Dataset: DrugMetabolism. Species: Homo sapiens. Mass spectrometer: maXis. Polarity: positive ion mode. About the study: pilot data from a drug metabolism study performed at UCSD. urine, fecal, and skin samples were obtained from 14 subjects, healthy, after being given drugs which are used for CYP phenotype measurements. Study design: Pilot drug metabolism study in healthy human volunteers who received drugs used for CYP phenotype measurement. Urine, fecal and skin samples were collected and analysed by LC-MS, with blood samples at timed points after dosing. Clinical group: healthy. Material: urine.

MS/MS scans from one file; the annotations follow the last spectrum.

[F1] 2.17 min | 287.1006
[123.0505 [4] | 151.0465 [1] [C5H8N2NaO2+] | 152.0296 [2] [C5H7NNaO3+] | 159.0432 [3] | 169.0613 [2] | 242.0845 [1] | 269.0865 [1] | 270.0745 [11] [C13H13NNaO4+ (loss of NH3)] | 271.0744 [1] | 287.1006 [100] [precursor]]
[F2] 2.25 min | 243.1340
[85.0222 [6] | 97.0614 [5] | 98.0658 [6] | 129.0647 [6] [C5H9N2O2+] | 130.0477 [100] [C5H8NO3+] | 131.0529 [12] | 147.0748 [42] [C5H11N2O3+ (loss of C6H8O)] | 180.0748 [8] | 226.1153 [6] | 227.1108 [9]]
[F3] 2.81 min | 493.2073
[107.0485 [21] [C7H7O+] | 133.0636 [45] [C9H9O+] | 134.0652 [14] | 147.0799 [47] [C10H11O+] | 149.1006 [21] | 187.1103 [16] [C13H15O+] | 199.0741 [13] [C13H11O2+] | 281.1517 [100] [C19H21O2+] | 282.1619 [27] | 299.1697 [18]]
[F4] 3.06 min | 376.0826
[149.0543 [24] | 181.0940 [11] | 212.8717 [8] | 296.1263 [100] [C16H19NNaO3+ (loss of SO3)] | 297.1277 [25] | 298.1302 [8] | 332.0984 [11] | 332.8873 [9] | 352.9694 [10] | 376.0881 [14]]
[F5] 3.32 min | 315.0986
[85.0259 [17] [C2H6NaO2+] | 105.0305 [7] [C5H6NaO+] | 136.0732 [9] | 149.0582 [100] | 234.9995 [7] | 254.9875 [7] | 256.1605 [8] | 266.0981 [9] | 300.0990 [8] | 315.1033 [23]]

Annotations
F1 (287.1006): Formula C13H16N2O4, ion [M+Na]+. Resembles Phenylacetylglutamine (NC(=O)CCC(NC(=O)Cc1ccccc1)C(=O)O) but not peak for peak; possibly an isomer. (Carboxylic acids and derivatives)
F2 (243.1340): Ion C11H19N2O4+, likely [M+H]+ of C11H18N2O4; structure open. Class: Carboxylic acids and derivatives.
F3 (493.2073): Ion C25H33O10+, likely [M+H]+ of C25H32O10; structure open. Confidence 0.92.
F4 (376.0826): Ion C16H19NNaO6S+, likely [M+Na]+ of C16H19NO6S; structure open. This ion alone may not settle the call. Confidence 0.91.
F5 (315.0986): Ion formula C19H16NaO3+; adduct and structure open. This ion alone may not settle the call. Confidence 0.95.
